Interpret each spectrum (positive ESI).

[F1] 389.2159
strong (>30%): 139.111 [C9H15O+] 121.101 [C9H13+]
medium (5-30%): 69.034 [C4H5O+] 85.029 [C4H5O2+] 71.050 [C4H7O+] 227.163 [C13H23O3+] 83.050 [C5H7O+] 209.153 [C13H21O2+] 93.070 [C7H9+] 81.070 [C6H9+] 89.060 [C4H9O2+] 109.101 [C8H13+] 107.086 [C8H11+] 95.086 [C7H11+] 125.096 [C8H13O+] 133.101 [C10H13+] 99.044 [C5H7O2+] 119.085 [C9H11+]
weak (<5%): 79.055 [C6H7+] 149.096 [C10H13O+] 97.065 [C6H9O+] 127.039 [C6H7O3+] 167.142 [C11H19O+] 55.055 [C4H7+] 105.070 [C8H9+] 189.075 [C8H13O5+] 97.028 81.034 169.122 57.034 69.070 191.142 149.132 145.049 151.111 67.055
Assignment: Ion C19H33O8+, likely [M+H]+ of C19H32O8; structure open. Estimated probability 0.94. CE 27.5.

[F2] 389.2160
strong (>30%): 209.153 [C13H21O2+] 121.101 [C9H13+] 149.096 [C10H13O+] 107.086 [C8H11+] 191.143 [C13H19O+] 85.029 [C4H5O2+]
medium (5-30%): 133.101 [C10H13+] 93.070 [C7H9+] 109.101 [C8H13+] 99.081 [C6H11O+] 95.086 [C7H11+] 81.070 [C6H9+] 149.132 [C11H17+] 173.132 [C13H17+] 135.080 [C9H11O+] 163.148 [C12H19+] 151.111 [C10H15O+] 123.080 [C8H11O+] 125.096 [C8H13O+] 139.111 [C9H15O+] 105.070 [C8H9+] 69.034 [C4H5O+] 69.070 [C5H9+] 131.085 [C10H11+] 55.055 [C4H7+] 109.065 [C7H9O+] 97.065 [C6H9O+] 83.049 [C5H7O+] 137.096 [C9H13O+] 153.090 [C9H13O2+] 121.064 [C8H9O+] 111.080 [C7H11O+] 135.116 [C10H15+] 107.049 [C7H7O+] 139.075 [C8H11O2+] 227.164 [C13H23O3+]
Assignment: Ion C19H33O8+, likely [M+H]+ of C19H32O8; structure open. Estimated probability 0.94. CE 27.5.

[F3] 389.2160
strong (>30%): 209.153 [C13H21O2+] 149.096 [C10H13O+] 109.065 [C7H9O+] 125.096 [C8H13O+] 133.101 [C10H13+] 107.086 [C8H11+] 191.142 [C13H19O+] 153.090 [C9H13O2+] 121.101 [C9H13+] 147.116 [C11H15+] 227.163 [C13H23O3+]
medium (5-30%): 85.029 [C4H5O2+] 97.065 [C6H9O+] 95.086 [C7H11+] 105.070 [C8H9+] 173.132 [C13H17+] 69.034 [C4H5O+] 95.049 [C6H7O+] 81.070 [C6H9+] 93.070 [C7H9+] 119.085 [C9H11+] 109.101 [C8H13+] 151.111 [C10H15O+] 55.055 [C4H7+] 131.085 [C10H11+] 69.070 [C5H9+] 135.080 [C9H11O+] 111.080 [C7H11O+] 99.080 [C6H11O+] 83.050 [C5H7O+] 91.054 [C7H7+] 163.148 [C12H19+] 67.055 [C5H7+] 83.086 [C6H11+] 149.132 [C11H17+] 165.127 [C11H17O+]
Assignment: Ion C19H33O8+, likely [M+H]+ of C19H32O8; structure open. Estimated probability 0.92. CE 27.5.

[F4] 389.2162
strong (>30%): 109.065 [C7H9O+] 133.101 [C10H13+] 209.153 [C13H21O2+] 147.116 [C11H15+] 97.065 [C6H9O+] 227.163 [C13H23O3+] 121.101 [C9H13+] 191.142 [C13H19O+] 105.070 [C8H9+] 173.132 [C13H17+] 107.086 [C8H11+] 85.029 [C4H5O2+] 95.049 [C6H7O+] 81.070 [C6H9+]
medium (5-30%): 153.091 [C9H13O2+] 119.085 [C9H11+] 131.085 [C10H11+] 93.070 [C7H9+] 109.101 [C8H13+] 95.086 [C7H11+] 167.069 [C9H11O3+] 69.070 [C5H9+] 79.055 [C6H7+] 135.079 [C9H11O+] 91.054 [C7H7+] 71.050 [C4H7O+] 99.044 [C5H7O2+] 123.080 [C8H11O+] 163.148 [C12H19+] 69.034 [C4H5O+] 55.055 [C4H7+] 145.101 [C11H13+] 67.055 [C5H7+] 111.081 [C7H11O+] 137.060 [C8H9O2+] 83.086 [C6H11+]
Assignment: Ion C19H33O8+, likely [M+H]+ of C19H32O8; structure open. Estimated probability 0.93. CE 27.5.

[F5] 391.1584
strong (>30%): 167.070 [C9H11O3+]
medium (5-30%): 149.023 [C8H5O3+] 125.096 [C8H13O+] 143.106 [C8H15O2+] 85.029 [C4H5O2+] 107.086 [C8H11+] 137.059 [C8H9O2+] 71.050 [C4H7O+] 87.008 [C3H3O3+] 81.034 [C5H5O+] 123.044 [C7H7O2+] 69.034 [C4H5O+] 97.029 [C5H5O2+] 109.028 [C6H5O2+]
weak (<5%): 95.049 [C6H7O+] 181.085 127.038 [C6H7O3+] 91.054 151.075 119.049 55.019 57.070 79.055 85.065 71.086 99.044 167.106 97.101 105.018 124.051 211.096 83.050 145.049
Assignment: Ion C17H27O10+, likely [M+H]+ of C17H26O10; structure open. Estimated probability 0.99. CE 27.5.
Structure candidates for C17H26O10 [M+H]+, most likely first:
  Todatriol glucoside, COc1cc(CC(O)COC2OC(CO)C(O)C(O)C2O)cc(O)c1OC: 13%
  none of these: 87%

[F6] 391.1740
strong (>30%): 161.059 [C10H9O2+] 189.090 [C12H13O2+]
medium (5-30%): 207.101 [C12H15O3+] 161.095 [C11H13O+] 149.023 [C8H5O3+] 167.070 [C9H11O3+] 91.054 [C7H7+] 181.085 [C10H13O3+] 146.072 129.069 [C10H9+] 174.067 105.070 [C8H9+] 175.074 [C11H11O2+] 107.049 [C7H7O+]
weak (<5%): 148.052 121.065 [C8H9O+] 137.059 [C8H9O2+] 131.049 [C9H7O+] 131.085 [C10H11+] 119.049 157.064 191.069 219.101 103.054 93.070 163.075 133.064 151.075 145.064 79.055 285.111 71.086
Assignment: Ion C21H27O7+, likely [M+H]+ of C21H26O7; structure open. Estimated probability 0.81. CE 27.5.

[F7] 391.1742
strong (>30%): 161.059 [C10H9O2+] 189.090 [C12H13O2+]
medium (5-30%): 207.101 [C12H15O3+] 161.096 [C11H13O+] 149.023 [C8H5O3+] 167.070 [C9H11O3+] 91.054 [C7H7+] 129.070 [C10H9+] 107.049 [C7H7O+] 181.085 [C10H13O3+] 146.072 175.075 [C11H11O2+]
weak (<5%): 121.065 [C8H9O+] 148.051 174.067 131.049 [C9H7O+] 105.070 163.075 103.054 131.085 157.064 119.049 128.062 361.165 285.112 191.070 317.138 137.059 257.117 95.049
Assignment: Ion C21H27O7+, likely [M+H]+ of C21H26O7; structure open. Estimated probability 0.81. CE 27.5.

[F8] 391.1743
strong (>30%): 167.070 [C9H11O3+]
medium (5-30%): 137.059 [C8H9O2+] 149.023 [C8H5O3+] 123.044 [C7H7O2+]
weak (<5%): 181.085 151.075 119.049 124.052 91.054 211.096 193.085
Assignment: Ion formula C21H27O7+; adduct and structure open. Estimated probability 1.00. CE 27.5.

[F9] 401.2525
strong (>30%): 133.101 [C10H13+] 105.070 [C8H9+] 71.050 [C4H7O+] 81.070 [C6H9+] 167.143 [C11H19O+] 107.086 [C8H11+] 93.070 [C7H9+] 95.086 [C7H11+] 219.174 [C15H23O+]
medium (5-30%): 79.055 [C6H7+] 109.101 [C8H13+] 125.096 [C8H13O+] 315.086 91.054 [C7H7+] 149.132 [C11H17+] 143.106 [C8H15O2+] 119.085 [C9H11+] 121.101 [C9H13+] 330.109 167.070 [C9H11O3+] 55.055 [C4H7+] 147.117 [C11H15+] 69.070 [C5H9+] 145.101 [C11H13+] 131.085 [C10H11+] 85.029 [C4H5O2+] 383.147 99.081 [C6H11O+] 107.049 [C7H7O+] 159.117 [C12H15+] 67.055 [C5H7+] 208.051 269.080 217.086 [C13H13O3+] 201.163 [C15H21+] 83.086 [C6H11+]
Assignment: Ion C21H37O7+, likely [M+H]+ of C21H36O7; structure open. Estimated probability 0.95. CE 27.5.

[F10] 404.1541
strong (>30%): 91.054 [C7H7+]
medium (5-30%): 193.085 [C11H13O3+] 211.096 [C11H15O4+]
weak (<5%): 137.059 [C8H9O2+] 141.018 [C6H5O4+] 85.029 57.034 95.013 75.044
Assignment: Ion C17H26NO10+, likely [M+NH4]+ of C17H22O10; structure open. Class: Organooxygen compounds. Estimated probability 1.00. CE 27.5.

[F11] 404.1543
strong (>30%): 207.065 [C11H11O4+] 175.039 [C10H7O3+] 85.029 [C4H5O2+] 91.054 [C7H7+] 119.049 [C8H7O+] 147.044 [C9H7O2+]
medium (5-30%): 225.075 [C11H13O5+] 192.041 [C10H8O4+•] 123.117 [C9H15+] 207.138 [C13H19O2+] 69.034 [C4H5O+] 115.039 [C5H7O3+] 127.039 [C6H7O3+] 87.044 [C4H7O2+] 145.049 [C6H9O4+] 97.029 [C5H5O2+] 81.070 [C6H9+] 193.085 [C11H13O3+]
weak (<5%): 163.039 [C9H7O3+] 81.034 [C5H5O+] 164.047 105.070 [C8H9+] 189.127 [C13H17O+] 61.029 109.029 57.034 119.085 147.117 103.039 137.059 121.101 157.039 179.070 109.101 55.055 225.147
Assignment: Ion C17H26NO10+, likely [M+NH4]+ of C17H22O10; structure open. Estimated probability 0.97. CE 27.5.
Structure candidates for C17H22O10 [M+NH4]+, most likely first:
  Sinapic acid O-glucoside, COc1cc(C=CC(=O)O)cc(OC)c1OC1OC(CO)C(O)C(O)C1O: 49%
  Sinapoylhexoside, COc1cc(C=CC(=O)OC2OC(CO)C(O)C(O)C2O)cc(OC)c1O: 18%
  none of these: 33%

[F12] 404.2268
strong (>30%): 207.137 [C13H19O2+] 147.116 [C11H15+] 85.029 [C4H5O2+] 119.085 [C9H11+] 189.127 [C13H17O+] 105.070 [C8H9+] 123.117 [C9H15+] 95.086 [C7H11+]
medium (5-30%): 121.101 [C9H13+] 81.070 [C6H9+] 107.086 [C8H11+] 145.101 [C11H13+] 109.065 [C7H9O+] 123.080 [C8H11O+] 91.054 [C7H7+] 149.095 [C10H13O+] 93.070 [C7H9+] 163.112 [C11H15O+] 67.055 [C5H7+] 225.148 [C13H21O3+] 109.101 [C8H13+] 156.093 55.055 [C4H7+] 125.060 [C7H9O2+] 151.075 [C9H11O2+] 133.064 [C9H9O+] 79.055 [C6H7+] 117.070 [C9H9+] 131.085 [C10H11+] 171.116 [C13H15+]
weak (<5%): 69.034 165.127 85.065 147.080 174.103 135.116
Assignment: Ion C19H34NO8+, likely [M+NH4]+ of C19H30O8; structure open. Estimated probability 0.99. CE 27.5.

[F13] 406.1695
strong (>30%): 167.070 [C9H11O3+] 227.090 [C11H15O5+]
medium (5-30%): 177.054 [C10H9O3+] 149.059 [C9H9O2+] 209.080 [C11H13O4+] 137.059 [C8H9O2+] 85.029 [C4H5O2+] 123.044 [C7H7O2+] 121.064 [C8H9O+] 191.070 [C11H11O3+] 131.049 [C9H7O+] 163.075 [C10H11O2+] 145.064 [C10H9O+] 103.054 [C8H7+] 69.034 [C4H5O+] 97.028 [C5H5O2+]
weak (<5%): 91.054 [C7H7+] 159.044 [C10H7O2+] 93.070 99.044 107.049 73.029 95.049 135.044 61.029 133.101 140.047 57.034 163.039 119.085
Assignment: Ion C17H28NO10+, likely [M+NH4]+ of C17H24O10; structure open. Class: Organooxygen compounds. Estimated probability 0.93. CE 27.5.
Structure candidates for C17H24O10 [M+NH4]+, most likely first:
  COc1cc(CCC(=O)O)cc(OC)c1OC1OC(CO)C(O)C(O)C1O (in silico): 16%
  COc1cc(CCC(=O)OC2OC(CO)C(O)C(O)C2O)cc(OC)c1O (in silico): 3%
  none of these: 81%

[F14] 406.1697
strong (>30%): 167.070 [C9H11O3+] 227.091 [C11H15O5+] 163.075 [C10H11O2+] 135.080 [C9H11O+] 107.086 [C8H11+] 139.075 [C8H11O2+]
medium (5-30%): 191.142 [C13H19O+] 133.101 [C10H13+] 209.080 [C11H13O4+] 191.069 [C11H11O3+] 85.029 [C4H5O2+] 123.080 [C8H11O+] 95.086 [C7H11+] 93.070 [C7H9+] 209.153 [C13H21O2+] 121.064 [C8H9O+] 151.111 [C10H15O+] 91.054 [C7H7+] 105.070 [C8H9+] 121.101 [C9H13+] 111.080 [C7H11O+] 149.059 [C9H9O2+] 131.085 [C10H11+] 173.132 [C13H17+] 79.055 [C6H7+] 119.085 [C9H11+]
weak (<5%): 81.070 [C6H9+] 69.034 [C4H5O+] 121.028 [C7H5O2+] 147.117 [C11H15+] 147.080 109.065 227.164 209.116 69.070 71.050
Assignment: Ion C17H28NO10+, likely [M+NH4]+ of C17H24O10; structure open. Estimated probability 0.99. CE 27.5.

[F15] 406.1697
strong (>30%): 167.070 [C9H11O3+] 227.091 [C11H15O5+] 163.075 [C10H11O2+] 135.080 [C9H11O+] 107.086 [C8H11+] 139.075 [C8H11O2+]
medium (5-30%): 209.080 [C11H13O4+] 191.070 [C11H11O3+] 123.080 [C8H11O+] 93.070 [C7H9+] 121.065 [C8H9O+] 105.070 [C8H9+] 85.029 [C4H5O2+] 111.081 [C7H11O+] 95.086 [C7H11+] 149.060 [C9H9O2+] 133.101 [C10H13+] 167.106 [C10H15O2+] 119.085 [C9H11+] 173.132 [C13H17+] 91.054 [C7H7+] 121.101 [C9H13+]
weak (<5%): 131.085 [C10H11+] 147.080 [C10H11O+] 81.070 109.065 175.148 147.116 123.116 191.143 209.153 79.055 95.049 227.163 97.028 145.064
Assignment: Ion C17H28NO10+, likely [M+NH4]+ of C17H24O10; structure open. Estimated probability 0.99. CE 27.5.

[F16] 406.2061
strong (>30%): 227.127 [C12H19O4+] 107.049 [C7H7O+] 121.101 [C9H13+]
medium (5-30%): 145.101 [C11H13+] 191.106 [C12H15O2+] 107.086 [C8H11+] 67.055 [C5H7+] 81.070 [C6H9+] 79.055 [C6H7+] 163.111 [C11H15O+] 173.096 [C12H13O+] 93.070 [C7H9+] 95.049 [C6H7O+] 209.117 [C12H17O3+] 209.153 [C13H21O2+] 135.116 [C10H15+] 91.054 [C7H7+] 85.029 [C4H5O2+] 97.065 [C6H9O+] 370.088 119.085 [C9H11+] 286.068 340.078 131.085 [C10H11+] 74.097 71.050 [C4H7O+] 155.085 [C12H11+] 324.084 316.079 105.070 [C8H9+] 133.101 [C10H13+] 95.086 [C7H11+] 149.096 [C10H13O+] 83.050 [C5H7O+] 191.142 [C13H19O+] 85.065 [C5H9O+]
Assignment: Ion formula C18H32NO9+; adduct and structure open. Class: Fatty Acyls. Estimated probability 1.00. CE 27.5.

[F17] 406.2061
strong (>30%): 227.127 [C12H19O4+] 107.049 [C7H7O+] 121.101 [C9H13+]
medium (5-30%): 145.101 [C11H13+] 191.106 [C12H15O2+] 107.086 [C8H11+] 67.055 [C5H7+] 81.070 [C6H9+] 79.055 [C6H7+] 163.111 [C11H15O+] 173.096 [C12H13O+] 93.070 [C7H9+] 95.049 [C6H7O+] 209.117 [C12H17O3+] 209.153 [C13H21O2+] 135.116 [C10H15+] 91.054 [C7H7+] 85.029 [C4H5O2+] 97.065 [C6H9O+] 370.088 119.085 [C9H11+] 286.068 340.078 131.085 [C10H11+] 74.097 71.050 [C4H7O+] 155.085 [C12H11+] 324.084 316.079 105.070 [C8H9+] 133.101 [C10H13+] 95.086 [C7H11+] 149.096 [C10H13O+] 83.050 [C5H7O+] 191.142 [C13H19O+] 85.065 [C5H9O+]
Assignment: Ion formula C18H32NO9+; adduct and structure open. Class: Fatty Acyls. Estimated probability 1.00. CE 27.5.

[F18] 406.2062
strong (>30%): 131.085 [C10H11+] 209.117 [C12H17O3+] 149.096 [C10H13O+] 259.110 107.086 [C8H11+]
medium (5-30%): 191.106 [C12H15O2+] 145.101 [C11H13+] 84.045 121.101 [C9H13+] 79.055 [C6H7+] 116.016 81.070 [C6H9+] 121.065 [C8H9O+] 76.022 105.070 [C8H9+] 163.111 [C11H15O+] 93.070 [C7H9+] 162.021 71.050 [C4H7O+] 91.054 [C7H7+] 156.084 69.070 [C5H9+] 95.049 [C6H7O+] 86.990 58.996 107.049 [C7H7O+] 144.011 157.068 98.097 67.055 [C5H7+] 119.085 [C9H11+] 153.054 [C8H9O3+] 85.029 [C4H5O2+] 97.065 [C6H9O+] 83.050 [C5H7O+] 57.034 [C3H5O+]
Assignment: Ion formula C18H32NO9+; adduct and structure open. Class: Fatty Acyls. Estimated probability 1.00. CE 27.5.

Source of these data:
Source given for the study: Nerium oleander
MS platform: Q Exactive
Title: Reference metabolome of Nerium oleander, several tissues, redundant spectra removed
